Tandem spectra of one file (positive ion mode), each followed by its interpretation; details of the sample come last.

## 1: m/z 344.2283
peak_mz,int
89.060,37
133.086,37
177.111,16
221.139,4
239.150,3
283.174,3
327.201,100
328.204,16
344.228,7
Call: Best structure, with high confidence: heptaethylene glycol, OCCOCCOCCOCCOCCOCCOCCO (C14H30O8, [M+NH4]+). Class: Organooxygen compounds. (p = 0.97). Elutes at 142 s.
Peaks: 89.060 C4H9O2+ (*CCOCCO); 177.111 C8H17O4+ (*CCOCCOCCOCCO); 327.201 C14H31O8+ (loss of NH3); 344.228 C14H34NO8+ (precursor)
Ranked candidates for C14H30O8 [M+NH4]+: heptaethylene glycol, OCCOCCOCCOCCOCCOCCOCCO (0.97); other (0.03)

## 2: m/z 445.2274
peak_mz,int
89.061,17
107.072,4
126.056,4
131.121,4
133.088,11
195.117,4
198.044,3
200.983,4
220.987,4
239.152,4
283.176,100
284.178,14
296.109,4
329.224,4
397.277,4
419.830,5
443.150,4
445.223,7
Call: The ion is C18H37O12+. This ion alone may not settle the call. (p = 0.91). Elutes at 126 s.
Peaks: 89.061 C4H9O2+; 195.117 C15H15+; 283.176 C12H27O7+ (loss of C6H10O5); 445.223 C18H37O12+ (precursor)

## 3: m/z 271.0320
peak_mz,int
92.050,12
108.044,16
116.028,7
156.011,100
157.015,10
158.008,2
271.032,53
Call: Putatively sulfamethizole (C9H10N4O2S2, [M+H]+): Cc1nnc(NS(=O)(=O)c2ccc(N)cc2)s1 Regioisomers cannot be ruled out by MS2. (Benzene and substituted derivatives). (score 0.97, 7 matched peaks). Elutes at 153 s.
Peaks: 92.050 C6H6N+ (*c1ccc(N)cc1); 108.044 C6H6NO+ (loss of C3H5N3OS2); 116.028 C3H6N3S+ (loss of C6H5NO2S); 156.011 C6H6NO2S+ (*S(=O)(=O)c1ccc(N)cc1); 271.032 C9H11N4O2S2+ (precursor)

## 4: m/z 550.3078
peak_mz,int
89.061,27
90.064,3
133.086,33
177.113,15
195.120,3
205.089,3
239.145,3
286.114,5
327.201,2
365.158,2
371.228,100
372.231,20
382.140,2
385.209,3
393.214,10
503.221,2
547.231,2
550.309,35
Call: Ion C22H48NO14+, likely [M+NH4]+ of C22H44O14; structure open. Class: Organooxygen compounds. (p = 0.90). Elutes at 143 s.
Peaks: 89.061 C4H9O2+; 177.113 C8H17O4+; 286.114 C9H20NO9+; 371.228 C16H35O9+ (loss of C6H13NO5); 550.309 C22H48NO14+ (precursor)
Ranked candidates for C22H44O14 [M+NH4]+: OCCOCCOCCOCCOCCOCCOCCOCCOC1OC(CO)C(O)C(O)C1O (in silico) (0.20); other (0.80)

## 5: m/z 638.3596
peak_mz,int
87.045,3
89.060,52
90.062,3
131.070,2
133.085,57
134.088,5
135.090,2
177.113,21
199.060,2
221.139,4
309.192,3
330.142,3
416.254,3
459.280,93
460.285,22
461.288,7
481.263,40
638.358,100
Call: Ion C26H56NO16+, likely [M+NH4]+ of C26H52O16; structure open. Class: Organooxygen compounds. (p = 0.96). Elutes at 154 s.
Peaks: 89.060 C4H9O2+; 221.139 C10H21O5+; 459.280 C20H43O11+ (loss of C6H13NO5); 638.358 C26H56NO16+ (precursor)
Ranked candidates for C26H52O16 [M+NH4]+: OCCOCCOCCOCCOCCOCCOCCOCCOCCOCCOC1OC(CO)C(O)C(O)C1O (in silico) (0.21); other (0.79)

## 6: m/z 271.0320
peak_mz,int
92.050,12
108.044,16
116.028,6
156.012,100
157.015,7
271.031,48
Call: C9H10N4O2S2, seen as [M+H]+. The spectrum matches sulfamethizole, Cc1nnc(NS(=O)(=O)c2ccc(N)cc2)s1 (MSI level 2). Class: Benzene and substituted derivatives. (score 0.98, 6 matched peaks). Elutes at 153 s.
Peaks: 92.050 C6H6N+ (*c1ccc(N)cc1); 108.044 C6H6NO+ (loss of C3H5N3OS2); 116.028 C3H6N3S+ (loss of C6H5NO2S); 156.012 C6H6NO2S+ (*S(=O)(=O)c1ccc(N)cc1); 271.031 C9H11N4O2S2+ (precursor)

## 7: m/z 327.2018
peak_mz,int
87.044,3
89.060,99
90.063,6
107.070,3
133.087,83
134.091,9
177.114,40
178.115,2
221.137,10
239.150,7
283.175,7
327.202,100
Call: Best structure, with high confidence: heptaethylene glycol, OCCOCCOCCOCCOCCOCCOCCO (C14H30O8, [M+H]+). Class: Organooxygen compounds. (p = 0.96). Elutes at 141 s.
Peaks: 89.060 C4H9O2+ (*CCOCCO); 239.150 C10H23O6+ (*OCCOCCOCCOCCOCCO); 283.175 C12H27O7+ (loss of C2H4O); 327.202 C14H31O8+ (precursor)
Ranked candidates for C14H30O8 [M+H]+: heptaethylene glycol, OCCOCCOCCOCCOCCOCCOCCO (0.96); other (0.04)

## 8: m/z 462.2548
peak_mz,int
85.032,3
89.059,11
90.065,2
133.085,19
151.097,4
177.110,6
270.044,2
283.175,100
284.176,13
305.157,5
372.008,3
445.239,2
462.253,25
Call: Ion C18H40NO12+, likely [M+NH4]+ of C18H36O12; structure open. Class: Organooxygen compounds. (p = 0.95). Elutes at 126 s.
Peaks: 89.059 C4H9O2+; 283.175 C12H27O7+ (loss of C6H13NO5); 462.253 C18H40NO12+ (precursor)
Ranked candidates for C18H36O12 [M+NH4]+: OCCOCCOCCOCCOCCOCCOC1OC(CO)C(O)C(O)C1O (in silico) (0.20); other (0.80)

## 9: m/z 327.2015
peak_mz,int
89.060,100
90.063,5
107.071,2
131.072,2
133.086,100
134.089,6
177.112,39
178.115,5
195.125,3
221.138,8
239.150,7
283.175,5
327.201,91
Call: The ion is C14H31O8+. Class: Organooxygen compounds. (p = 1.00). Elutes at 142 s.
Peaks: 89.060 C4H9O2+; 177.112 C8H17O4+ (loss of C6H14O4); 221.138 C10H21O5+ (loss of C4H10O3); 239.150 C10H23O6+ (loss of C4H8O2); 283.175 C12H27O7+ (loss of C2H4O); 327.201 C14H31O8+ (precursor)

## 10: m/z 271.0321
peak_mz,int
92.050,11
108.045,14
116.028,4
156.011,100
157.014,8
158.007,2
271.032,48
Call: Level 2: sulfamethizole | C9H10N4O2S2 | [M+H]+ | Cc1nnc(NS(=O)(=O)c2ccc(N)cc2)s1. Belongs to Benzenoids / Benzene and substituted derivatives. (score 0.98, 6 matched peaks). Elutes at 152 s.
Peaks: 92.050 C6H6N+ (*c1ccc(N)cc1); 108.045 C6H6NO+ (loss of C3H5N3OS2); 116.028 C3H6N3S+ (loss of C6H5NO2S); 156.011 C6H6NO2S+ (*S(=O)(=O)c1ccc(N)cc1); 271.032 C9H11N4O2S2+ (precursor)

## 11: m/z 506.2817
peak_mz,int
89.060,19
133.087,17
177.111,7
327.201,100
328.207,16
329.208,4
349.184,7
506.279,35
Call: Ion C20H44NO13+, likely [M+NH4]+ of C20H40O13; structure open. Class: Organooxygen compounds. (p = 0.93). Elutes at 135 s.
Peaks: 89.060 C4H9O2+; 177.111 C8H17O4+; 327.201 C14H31O8+ (loss of C6H13NO5)
Ranked candidates for C20H40O13 [M+NH4]+: OCCOCCOCCOCCOCCOCCOCCOC1OC(CO)C(O)C(O)C1O (in silico) (0.20); other (0.80)

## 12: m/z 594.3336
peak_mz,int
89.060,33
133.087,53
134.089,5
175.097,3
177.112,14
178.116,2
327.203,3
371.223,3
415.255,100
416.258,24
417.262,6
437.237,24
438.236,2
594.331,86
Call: Ion C24H52NO15+, likely [M+NH4]+ of C24H48O15; structure open. Class: Organooxygen compounds. (p = 0.98). Elutes at 149 s.
Peaks: 89.060 C4H9O2+; 177.112 C8H17O4+; 415.255 C18H39O10+ (loss of C6H13NO5); 594.331 C24H52NO15+ (precursor)
Ranked candidates for C24H48O15 [M+NH4]+: OCCOCCOCCOCCOCCOCCOCCOCCOCCOC1OC(CO)C(O)C(O)C1O (in silico) (0.21); other (0.79)

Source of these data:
Organism: Homo sapiens
MS platform: maXis impact HD
Study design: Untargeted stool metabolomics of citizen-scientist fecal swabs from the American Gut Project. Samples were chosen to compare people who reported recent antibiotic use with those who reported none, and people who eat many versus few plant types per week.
Extract: 90% ethanol-water
Method: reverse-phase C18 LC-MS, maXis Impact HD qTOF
Material: stool (fecal swab)
Title: American Gut Phase 1 - Metabolomics
